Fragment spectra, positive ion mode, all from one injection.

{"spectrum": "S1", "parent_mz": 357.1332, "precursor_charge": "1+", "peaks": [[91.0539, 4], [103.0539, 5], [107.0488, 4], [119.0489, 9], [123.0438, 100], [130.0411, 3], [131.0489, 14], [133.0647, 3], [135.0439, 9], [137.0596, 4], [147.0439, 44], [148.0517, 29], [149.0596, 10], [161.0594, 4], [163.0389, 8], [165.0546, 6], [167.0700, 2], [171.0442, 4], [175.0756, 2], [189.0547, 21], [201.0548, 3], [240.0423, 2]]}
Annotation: The ion is C20H21O6+. Observed at 537 s.
Annotated peaks: 189.0547 = C11H9O3+ (loss of C9H12O3); 165.0546 = C9H9O3+ (loss of C11H12O3); 163.0389 = C9H7O3+ (loss of C11H14O3); 149.0596 = C9H9O2+; 148.0517 = C9H8O2+•; 147.0439 = C9H7O2+; 137.0596 = C8H9O2+; 135.0439 = C8H7O2+; 131.0489 = C9H7O+; 123.0438 = C7H7O2+; 119.0489 = C8H7O+; 103.0539 = C8H7+

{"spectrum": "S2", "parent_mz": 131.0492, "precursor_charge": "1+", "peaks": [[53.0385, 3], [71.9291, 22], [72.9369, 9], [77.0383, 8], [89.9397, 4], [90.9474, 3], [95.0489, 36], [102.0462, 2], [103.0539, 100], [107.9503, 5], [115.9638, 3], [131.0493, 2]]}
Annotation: The ion is C9H7O+. Observed at 537 s.
Annotated peaks: 131.0493 = C9H7O+ precursor; 103.0539 = C8H7+ (loss of CO); 77.0383 = C6H5+ (loss of C3H2O)

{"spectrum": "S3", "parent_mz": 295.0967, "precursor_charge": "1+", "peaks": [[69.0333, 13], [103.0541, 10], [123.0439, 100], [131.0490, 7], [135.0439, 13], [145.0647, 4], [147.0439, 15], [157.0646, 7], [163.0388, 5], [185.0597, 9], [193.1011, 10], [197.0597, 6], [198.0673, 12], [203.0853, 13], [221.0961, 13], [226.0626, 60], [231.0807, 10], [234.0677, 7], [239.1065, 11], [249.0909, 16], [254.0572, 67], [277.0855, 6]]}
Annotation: The ion is C18H15O4+. Observed at 537 s.
Annotated peaks: 277.0855 = C18H13O3+ (loss of H2O); 254.0572 = C15H10O4+•; 249.0909 = C17H13O2+ (loss of CH2O2); 239.1065 = C16H15O2+ (loss of C2O2); 231.0807 = C17H11O+ (loss of CH2O2 + H2O); 226.0626 = C14H10O3+•; 221.0961 = C16H13O+ (loss of C2H2O3); 203.0853 = C16H11+ (loss of C2H4O4); 198.0673 = C13H10O2+•; 197.0597 = C13H9O2+ (loss of C5H6O2); 193.1011 = C15H13+ (loss of C3H2O4); 185.0597 = C12H9O2+ (loss of C6H6O2); 163.0388 = C9H7O3+ (loss of C9H8O); 157.0646 = C11H9O+ (loss of C7H6O3); 147.0439 = C9H7O2+ (loss of C9H8O2); 145.0647 = C10H9O+ (loss of C8H6O3); 135.0439 = C8H7O2+ (loss of C10H8O2); 131.0490 = C9H7O+ (loss of C9H8O3); 123.0439 = C7H7O2+ (loss of C11H8O2); 103.0541 = C8H7+ (loss of C10H8O4); 69.0333 = C4H5O+

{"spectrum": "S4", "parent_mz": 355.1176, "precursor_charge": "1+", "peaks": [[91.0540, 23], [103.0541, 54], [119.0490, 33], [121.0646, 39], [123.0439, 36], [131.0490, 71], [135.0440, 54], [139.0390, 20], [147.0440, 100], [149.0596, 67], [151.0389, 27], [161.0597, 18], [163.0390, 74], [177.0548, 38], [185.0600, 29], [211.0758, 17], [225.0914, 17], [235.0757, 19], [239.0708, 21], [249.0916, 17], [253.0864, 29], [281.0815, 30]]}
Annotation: C20H19O6+; most likely C20H18O6 as [M+H]+. No structure assigned. Observed at 538 s.
Annotated peaks: 281.0815 = C17H13O4+ (loss of C3H6O2); 253.0864 = C16H13O3+ (loss of C4H6O3); 249.0916 = C17H13O2+ (loss of C3H6O4); 239.0708 = C15H11O3+ (loss of C5H8O3); 235.0757 = C16H11O2+ (loss of C4H8O4); 225.0914 = C15H13O2+ (loss of C5H6O4); 211.0758 = C14H11O2+ (loss of C6H8O4); 185.0600 = C12H9O2+ (loss of C8H10O4); 177.0548 = C10H9O3+ (loss of C10H10O3); 163.0390 = C9H7O3+ (loss of C11H12O3); 161.0597 = C10H9O2+ (loss of C10H10O4); 151.0389 = C8H7O3+; 149.0596 = C9H9O2+; 147.0440 = C9H7O2+; 139.0390 = C7H7O3+; 135.0440 = C8H7O2+; 131.0490 = C9H7O+; 123.0439 = C7H7O2+; 121.0646 = C8H9O+; 119.0490 = C8H7O+; 103.0541 = C8H7+; 91.0540 = C7H7+

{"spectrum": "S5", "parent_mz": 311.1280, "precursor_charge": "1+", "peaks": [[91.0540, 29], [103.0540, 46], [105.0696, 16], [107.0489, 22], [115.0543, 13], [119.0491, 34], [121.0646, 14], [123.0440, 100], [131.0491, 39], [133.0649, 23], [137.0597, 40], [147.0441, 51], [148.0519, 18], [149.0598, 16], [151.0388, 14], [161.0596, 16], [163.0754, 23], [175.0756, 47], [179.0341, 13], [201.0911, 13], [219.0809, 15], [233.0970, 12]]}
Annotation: The ion is C19H19O4+. Observed at 539 s.
Annotated peaks: 219.0809 = C16H11O+ (loss of C3H8O3); 201.0911 = C13H13O2+ (loss of C6H6O2); 179.0341 = C9H7O4+ (loss of C10H12); 175.0756 = C11H11O2+ (loss of C8H8O2); 163.0754 = C10H11O2+ (loss of C9H8O2); 161.0596 = C10H9O2+ (loss of C9H10O2); 151.0388 = C8H7O3+ (loss of C11H12O); 149.0598 = C9H9O2+ (loss of C10H10O2); 148.0519 = C9H8O2+•; 147.0441 = C9H7O2+ (loss of C10H12O2); 137.0597 = C8H9O2+ (loss of C11H10O2); 133.0649 = C9H9O+ (loss of C10H10O3); 131.0491 = C9H7O+ (loss of C10H12O3); 123.0440 = C7H7O2+ (loss of C12H12O2); 121.0646 = C8H9O+ (loss of C11H10O3); 119.0491 = C8H7O+ (loss of C11H12O3); 115.0543 = C9H7+ (loss of C10H12O4); 107.0489 = C7H7O+; 105.0696 = C8H9+; 103.0540 = C8H7+; 91.0540 = C7H7+

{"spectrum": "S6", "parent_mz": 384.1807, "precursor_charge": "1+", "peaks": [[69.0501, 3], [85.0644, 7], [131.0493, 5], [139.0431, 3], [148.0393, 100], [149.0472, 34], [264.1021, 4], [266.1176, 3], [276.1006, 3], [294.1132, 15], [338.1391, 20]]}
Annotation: C22H26NO5+; most likely C22H25NO5 as [M+H]+. No structure assigned. Observed at 539 s.
Annotated peaks: 338.1391 = C20H20NO4+ (loss of C2H6O); 294.1132 = C18H16NO3+ (loss of C4H10O2); 149.0472 = C8H7NO2+•; 148.0393 = C8H6NO2+; 131.0493 = C9H7O+; 85.0644 = C5H9O+

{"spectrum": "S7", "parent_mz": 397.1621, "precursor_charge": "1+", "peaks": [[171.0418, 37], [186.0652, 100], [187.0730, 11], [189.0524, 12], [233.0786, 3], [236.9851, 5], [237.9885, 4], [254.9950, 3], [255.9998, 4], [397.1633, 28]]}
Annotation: C21H26NaO6+; most likely C21H26O6 as [M+Na]+. No structure assigned. Observed at 541 s.
Annotated peaks: 397.1633 = C21H26NaO6+ precursor; 189.0524 = C9H10NaO3+; 187.0730 = C10H12NaO2+; 186.0652 = C10H11NaO2+•; 171.0418 = C9H8NaO2+
Structure candidates for C21H26O6 [M+Na]+, most likely first: CC=Cc1ccc(OC(C)C(O)c2cc(O)c(OC)c(OC)c2)c(OC)c1, p=0.10; CC=Cc1ccc(OC(C)C(O)c2cc(OC)c(O)c(OC)c2)c(OC)c1, p=0.06; none of these, p=0.84

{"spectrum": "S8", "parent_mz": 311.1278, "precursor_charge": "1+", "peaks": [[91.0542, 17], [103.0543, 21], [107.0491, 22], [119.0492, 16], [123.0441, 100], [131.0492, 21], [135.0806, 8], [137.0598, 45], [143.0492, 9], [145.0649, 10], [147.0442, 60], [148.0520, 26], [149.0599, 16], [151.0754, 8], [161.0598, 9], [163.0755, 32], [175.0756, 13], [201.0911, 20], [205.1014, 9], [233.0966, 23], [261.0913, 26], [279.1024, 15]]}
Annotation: The ion is C19H19O4+. Observed at 541 s.
Annotated peaks: 261.0913 = C18H13O2+ (loss of CH6O2); 233.0966 = C17H13O+ (loss of C2H6O3); 205.1014 = C16H13+ (loss of C3H6O4); 201.0911 = C13H13O2+ (loss of C6H6O2); 175.0756 = C11H11O2+ (loss of C8H8O2); 163.0755 = C10H11O2+ (loss of C9H8O2); 161.0598 = C10H9O2+ (loss of C9H10O2); 151.0754 = C9H11O2+ (loss of C10H8O2); 149.0599 = C9H9O2+ (loss of C10H10O2); 148.0520 = C9H8O2+•; 147.0442 = C9H7O2+ (loss of C10H12O2); 145.0649 = C10H9O+ (loss of C9H10O3); 143.0492 = C10H7O+ (loss of C9H12O3); 137.0598 = C8H9O2+ (loss of C11H10O2); 135.0806 = C9H11O+ (loss of C10H8O3); 131.0492 = C9H7O+ (loss of C10H12O3); 123.0441 = C7H7O2+ (loss of C12H12O2); 119.0492 = C8H7O+ (loss of C11H12O3); 107.0491 = C7H7O+; 103.0543 = C8H7+; 91.0542 = C7H7+

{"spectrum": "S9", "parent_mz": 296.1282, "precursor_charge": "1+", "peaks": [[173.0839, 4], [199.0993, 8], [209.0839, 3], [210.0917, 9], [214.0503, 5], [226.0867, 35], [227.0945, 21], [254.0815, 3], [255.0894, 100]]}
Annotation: C18H18NO3+; most likely C18H17NO3 as [M+H]+. No structure assigned. Observed at 543 s.
Annotated peaks: 255.0894 = C15H13NO3+•; 227.0945 = C14H13NO2+•; 226.0867 = C14H12NO2+ (loss of C4H6O); 214.0503 = C12H8NO3+ (loss of C6H10); 210.0917 = C14H12NO+ (loss of C4H6O2)

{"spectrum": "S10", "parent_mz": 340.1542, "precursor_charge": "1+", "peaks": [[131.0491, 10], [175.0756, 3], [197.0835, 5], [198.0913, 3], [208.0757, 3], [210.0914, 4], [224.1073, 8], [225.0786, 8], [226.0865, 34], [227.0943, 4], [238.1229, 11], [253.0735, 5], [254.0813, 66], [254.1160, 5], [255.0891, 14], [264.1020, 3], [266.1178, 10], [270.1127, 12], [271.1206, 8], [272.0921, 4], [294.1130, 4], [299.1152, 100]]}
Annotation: The ion is C20H22NO4+. Observed at 544 s.
Annotated peaks: 299.1152 = C17H17NO4+•; 294.1130 = C18H16NO3+ (loss of C2H6O); 270.1127 = C16H16NO3+ (loss of C4H6O); 266.1178 = C17H16NO2+ (loss of C3H6O2); 255.0891 = C15H13NO3+•; 254.0813 = C15H12NO3+ (loss of C5H10O); 238.1229 = C16H16NO+ (loss of C4H6O3); 226.0865 = C14H12NO2+ (loss of C6H10O2); 224.1073 = C15H14NO+ (loss of C5H8O3); 131.0491 = C9H7O+

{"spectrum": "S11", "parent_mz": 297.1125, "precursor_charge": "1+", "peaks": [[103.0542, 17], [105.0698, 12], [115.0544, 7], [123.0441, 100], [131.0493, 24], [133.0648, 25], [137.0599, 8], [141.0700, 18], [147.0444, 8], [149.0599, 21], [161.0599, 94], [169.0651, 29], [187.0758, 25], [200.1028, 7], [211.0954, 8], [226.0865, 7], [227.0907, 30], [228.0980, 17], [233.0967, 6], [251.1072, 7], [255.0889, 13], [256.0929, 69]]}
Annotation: C18H17O4+; most likely C18H16O4 as [M+H]+. No structure assigned. Observed at 544 s.
Annotated peaks: 251.1072 = C17H15O2+ (loss of CH2O2); 233.0967 = C17H13O+ (loss of CH2O2 + H2O); 187.0758 = C12H11O2+ (loss of C6H6O2); 169.0651 = C12H9O+ (loss of C6H8O3); 161.0599 = C10H9O2+ (loss of C8H8O2); 149.0599 = C9H9O2+ (loss of C9H8O2); 147.0444 = C9H7O2+ (loss of C9H10O2); 141.0700 = C11H9+ (loss of C7H8O4); 137.0599 = C8H9O2+ (loss of C10H8O2); 133.0648 = C9H9O+ (loss of C9H8O3); 131.0493 = C9H7O+ (loss of C9H10O3); 123.0441 = C7H7O2+ (loss of C11H10O2); 115.0544 = C9H7+ (loss of C9H10O4); 105.0698 = C8H9+ (loss of C10H8O4); 103.0542 = C8H7+ (loss of C10H10O4)

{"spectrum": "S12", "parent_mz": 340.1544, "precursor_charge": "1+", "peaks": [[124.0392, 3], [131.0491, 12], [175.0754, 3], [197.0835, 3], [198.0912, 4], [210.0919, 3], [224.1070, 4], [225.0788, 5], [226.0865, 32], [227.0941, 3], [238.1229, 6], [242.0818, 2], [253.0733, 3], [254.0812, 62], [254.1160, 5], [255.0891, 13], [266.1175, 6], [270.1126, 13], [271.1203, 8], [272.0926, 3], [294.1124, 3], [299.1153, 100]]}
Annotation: The ion is C20H22NO4+. Observed at 546 s.
Annotated peaks: 299.1153 = C17H17NO4+•; 270.1126 = C16H16NO3+ (loss of C4H6O); 266.1175 = C17H16NO2+ (loss of C3H6O2); 255.0891 = C15H13NO3+•; 254.0812 = C15H12NO3+ (loss of C5H10O); 238.1229 = C16H16NO+ (loss of C4H6O3); 226.0865 = C14H12NO2+ (loss of C6H10O2); 131.0491 = C9H7O+

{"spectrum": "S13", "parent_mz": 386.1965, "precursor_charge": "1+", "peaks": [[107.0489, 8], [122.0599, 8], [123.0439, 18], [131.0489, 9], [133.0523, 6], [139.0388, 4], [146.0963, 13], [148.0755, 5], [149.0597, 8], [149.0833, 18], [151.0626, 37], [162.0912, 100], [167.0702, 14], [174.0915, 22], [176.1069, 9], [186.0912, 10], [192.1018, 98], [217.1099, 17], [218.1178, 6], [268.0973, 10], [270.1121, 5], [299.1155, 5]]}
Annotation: The ion is C22H28NO5+. Observed at 547 s.
Annotated peaks: 270.1121 = C16H16NO3+ (loss of C6H12O2); 268.0973 = C16H14NO3+ (loss of C6H14O2); 218.1178 = C13H16NO2+ (loss of C9H12O3); 217.1099 = C13H15NO2+•; 192.1018 = C11H14NO2+ (loss of C11H14O3); 186.0912 = C12H12NO+; 176.1069 = C11H14NO+; 174.0915 = C11H12NO+; 167.0702 = C9H11O3+; 162.0912 = C10H12NO+; 151.0626 = C8H9NO2+•; 149.0833 = C9H11NO+•; 149.0597 = C9H9O2+; 148.0755 = C9H10NO+; 146.0963 = C10H12N+; 139.0388 = C7H7O3+; 131.0489 = C9H7O+; 123.0439 = C7H7O2+; 122.0599 = C7H8NO+; 107.0489 = C7H7O+

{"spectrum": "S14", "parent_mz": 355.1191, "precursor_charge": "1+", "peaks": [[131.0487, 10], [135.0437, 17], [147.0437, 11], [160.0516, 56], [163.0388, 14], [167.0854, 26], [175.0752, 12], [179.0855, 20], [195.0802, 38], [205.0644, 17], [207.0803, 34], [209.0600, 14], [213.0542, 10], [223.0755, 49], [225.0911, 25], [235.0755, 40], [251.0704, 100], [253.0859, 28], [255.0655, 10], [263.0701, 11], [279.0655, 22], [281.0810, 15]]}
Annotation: The ion is C20H19O6+. Observed at 549 s.
Annotated peaks: 281.0810 = C17H13O4+ (loss of C3H6O2); 279.0655 = C17H11O4+ (loss of C3H8O2); 263.0701 = C17H11O3+ (loss of C3H8O3); 255.0655 = C15H11O4+ (loss of C5H8O2); 253.0859 = C16H13O3+ (loss of C4H6O3); 251.0704 = C16H11O3+ (loss of C4H8O3); 235.0755 = C16H11O2+ (loss of C4H8O4); 225.0911 = C15H13O2+ (loss of C5H6O4); 223.0755 = C15H11O2+ (loss of C5H8O4); 213.0542 = C13H9O3+ (loss of C7H10O3); 209.0600 = C14H9O2+ (loss of C6H10O4); 207.0803 = C15H11O+ (loss of C5H8O5); 205.0644 = C15H9O+ (loss of C5H10O5); 195.0802 = C14H11O+ (loss of C6H8O5); 179.0855 = C14H11+ (loss of C6H8O6); 175.0752 = C11H11O2+ (loss of C9H8O4); 167.0854 = C13H11+ (loss of C7H8O6); 163.0388 = C9H7O3+ (loss of C11H12O3); 160.0516 = C10H8O2+•; 147.0437 = C9H7O2+; 135.0437 = C8H7O2+; 131.0487 = C9H7O+

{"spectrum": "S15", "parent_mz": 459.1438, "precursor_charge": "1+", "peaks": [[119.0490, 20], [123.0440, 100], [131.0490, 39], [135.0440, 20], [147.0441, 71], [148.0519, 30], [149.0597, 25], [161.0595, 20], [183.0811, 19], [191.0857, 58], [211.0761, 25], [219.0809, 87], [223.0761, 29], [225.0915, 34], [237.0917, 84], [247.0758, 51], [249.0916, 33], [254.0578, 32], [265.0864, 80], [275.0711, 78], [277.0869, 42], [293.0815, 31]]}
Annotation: The ion is C27H23O7+. Observed at 550 s.
Annotated peaks: 293.0815 = C18H13O4+ (loss of C9H10O3); 265.0864 = C17H13O3+ (loss of C10H10O4); 254.0578 = C15H10O4+•; 249.0916 = C17H13O2+; 247.0758 = C17H11O2+; 237.0917 = C16H13O2+; 225.0915 = C15H13O2+; 219.0809 = C16H11O+; 191.0857 = C15H11+; 183.0811 = C13H11O+; 161.0595 = C10H9O2+; 149.0597 = C9H9O2+; 148.0519 = C9H8O2+•; 147.0441 = C9H7O2+; 135.0440 = C8H7O2+; 131.0490 = C9H7O+; 123.0440 = C7H7O2+; 119.0490 = C8H7O+

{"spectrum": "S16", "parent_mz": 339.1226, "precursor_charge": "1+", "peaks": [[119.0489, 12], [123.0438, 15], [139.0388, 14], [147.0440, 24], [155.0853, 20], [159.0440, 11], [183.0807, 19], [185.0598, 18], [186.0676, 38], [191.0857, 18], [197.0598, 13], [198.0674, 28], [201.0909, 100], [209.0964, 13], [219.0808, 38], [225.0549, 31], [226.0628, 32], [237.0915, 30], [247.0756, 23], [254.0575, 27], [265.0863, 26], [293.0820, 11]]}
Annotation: The ion is C20H19O5+. Observed at 551 s.
Annotated peaks: 265.0863 = C17H13O3+ (loss of C3H6O2); 254.0575 = C15H10O4+•; 247.0756 = C17H11O2+ (loss of C3H8O3); 237.0915 = C16H13O2+ (loss of C4H6O3); 226.0628 = C14H10O3+•; 225.0549 = C14H9O3+ (loss of C6H10O2); 219.0808 = C16H11O+ (loss of C4H8O4); 209.0964 = C15H13O+ (loss of C5H6O4); 201.0909 = C13H13O2+ (loss of C7H6O3); 198.0674 = C13H10O2+•; 197.0598 = C13H9O2+ (loss of C7H10O3); 191.0857 = C15H11+ (loss of C5H8O5); 186.0676 = C12H10O2+•; 185.0598 = C12H9O2+ (loss of C8H10O3); 183.0807 = C13H11O+ (loss of C7H8O4); 159.0440 = C10H7O2+ (loss of C10H12O3); 155.0853 = C12H11+ (loss of C8H8O5); 147.0440 = C9H7O2+ (loss of C11H12O3); 139.0388 = C7H7O3+; 123.0438 = C7H7O2+; 119.0489 = C8H7O+

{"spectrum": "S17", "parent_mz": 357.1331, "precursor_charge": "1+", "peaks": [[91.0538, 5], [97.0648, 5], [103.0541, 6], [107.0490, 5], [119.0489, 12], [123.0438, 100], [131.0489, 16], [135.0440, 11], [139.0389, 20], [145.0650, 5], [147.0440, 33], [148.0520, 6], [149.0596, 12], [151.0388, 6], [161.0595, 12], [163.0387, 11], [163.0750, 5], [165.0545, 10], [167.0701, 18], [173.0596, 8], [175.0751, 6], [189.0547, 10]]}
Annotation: The ion is C20H21O6+. Observed at 552 s.
Annotated peaks: 189.0547 = C11H9O3+ (loss of C9H12O3); 175.0751 = C11H11O2+ (loss of C9H10O4); 173.0596 = C11H9O2+ (loss of C9H12O4); 167.0701 = C9H11O3+ (loss of C11H10O3); 165.0545 = C9H9O3+ (loss of C11H12O3); 163.0750 = C10H11O2+ (loss of C10H10O4); 163.0387 = C9H7O3+ (loss of C11H14O3); 161.0595 = C10H9O2+ (loss of C10H12O4); 151.0388 = C8H7O3+; 149.0596 = C9H9O2+; 147.0440 = C9H7O2+; 145.0650 = C10H9O+; 139.0389 = C7H7O3+; 135.0440 = C8H7O2+; 131.0489 = C9H7O+; 123.0438 = C7H7O2+; 119.0489 = C8H7O+; 107.0490 = C7H7O+; 103.0541 = C8H7+; 97.0648 = C6H9O+; 91.0538 = C7H7+

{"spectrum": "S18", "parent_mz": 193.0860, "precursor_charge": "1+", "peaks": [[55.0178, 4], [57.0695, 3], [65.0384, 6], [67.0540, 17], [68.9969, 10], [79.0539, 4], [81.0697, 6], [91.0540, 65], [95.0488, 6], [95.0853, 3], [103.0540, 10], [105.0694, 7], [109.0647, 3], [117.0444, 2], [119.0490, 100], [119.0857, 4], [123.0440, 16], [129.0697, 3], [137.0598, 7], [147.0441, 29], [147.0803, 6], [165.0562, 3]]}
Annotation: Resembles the [M+H]+ spectrum of 3-hydroxycinnamic acid (O=C(O)C=Cc1cccc(O)c1, m/z 165.0546); the precursor differs by +C2H4. Likely C11H12O3, observed as [M+H]+. Treat the relationship as a lead only. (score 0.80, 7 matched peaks). Observed at 552 s.
Annotated peaks: 147.0803 = C10H11O+ (loss of CH2O2); 147.0441 = C9H7O2+ (loss of C2H6O); 119.0857 = C9H11+ (loss of C2H2O3); 119.0490 = C8H7O+ (loss of C3H6O2); 105.0694 = C8H9+ (loss of C3H4O3); 91.0540 = C7H7+ (loss of C4H6O3); 79.0539 = C6H7+ (loss of C5H6O3); 65.0384 = C5H5+ (loss of C6H8O3)

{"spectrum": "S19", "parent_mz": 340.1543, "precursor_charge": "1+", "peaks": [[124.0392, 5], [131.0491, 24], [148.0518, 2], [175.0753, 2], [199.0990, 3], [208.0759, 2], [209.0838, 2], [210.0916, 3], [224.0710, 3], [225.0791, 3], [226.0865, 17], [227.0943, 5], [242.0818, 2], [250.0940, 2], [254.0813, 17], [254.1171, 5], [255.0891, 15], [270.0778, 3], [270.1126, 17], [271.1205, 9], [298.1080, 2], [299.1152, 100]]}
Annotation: The ion is C20H22NO4+. Observed at 554 s.
Annotated peaks: 299.1152 = C17H17NO4+•; 270.1126 = C16H16NO3+ (loss of C4H6O); 255.0891 = C15H13NO3+•; 254.1171 = C16H16NO2+ (loss of C4H6O2); 254.0813 = C15H12NO3+ (loss of C5H10O); 226.0865 = C14H12NO2+ (loss of C6H10O2); 131.0491 = C9H7O+; 124.0392 = C6H6NO2+

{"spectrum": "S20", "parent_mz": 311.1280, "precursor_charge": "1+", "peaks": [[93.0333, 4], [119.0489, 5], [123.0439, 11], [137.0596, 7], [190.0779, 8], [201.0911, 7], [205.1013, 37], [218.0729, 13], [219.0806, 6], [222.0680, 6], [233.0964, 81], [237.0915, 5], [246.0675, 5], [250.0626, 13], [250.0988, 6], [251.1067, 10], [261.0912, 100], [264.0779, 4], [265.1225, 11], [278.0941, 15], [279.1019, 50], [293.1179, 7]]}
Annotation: The ion is C19H19O4+. Observed at 554 s.
Annotated peaks: 293.1179 = C19H17O3+ (loss of H2O); 279.1019 = C18H15O3+ (loss of CH4O); 278.0941 = C18H14O3+•; 265.1225 = C18H17O2+ (loss of CH2O2); 261.0912 = C18H13O2+ (loss of CH6O2); 251.1067 = C17H15O2+ (loss of C2H4O2); 250.0626 = C16H10O3+•; 237.0915 = C16H13O2+ (loss of C3H6O2); 233.0964 = C17H13O+ (loss of C2H6O3); 219.0806 = C16H11O+ (loss of C3H8O3); 218.0729 = C16H10O+•; 205.1013 = C16H13+ (loss of C3H6O4); 201.0911 = C13H13O2+ (loss of C6H6O2); 137.0596 = C8H9O2+ (loss of C11H10O2); 123.0439 = C7H7O2+ (loss of C12H12O2); 119.0489 = C8H7O+ (loss of C11H12O3); 93.0333 = C6H5O+

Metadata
Species: Piper
Acquired on: Orbitrap ID-X
Study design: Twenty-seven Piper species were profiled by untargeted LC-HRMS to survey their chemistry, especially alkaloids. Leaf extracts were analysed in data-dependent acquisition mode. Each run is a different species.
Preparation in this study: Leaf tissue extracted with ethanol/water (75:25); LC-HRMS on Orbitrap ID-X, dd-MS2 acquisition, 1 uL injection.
Extract: ethanol/water 75:25
Material: leaf
Method: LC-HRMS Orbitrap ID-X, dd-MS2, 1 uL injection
Data set: Piper Plants LC-HRMS Screening
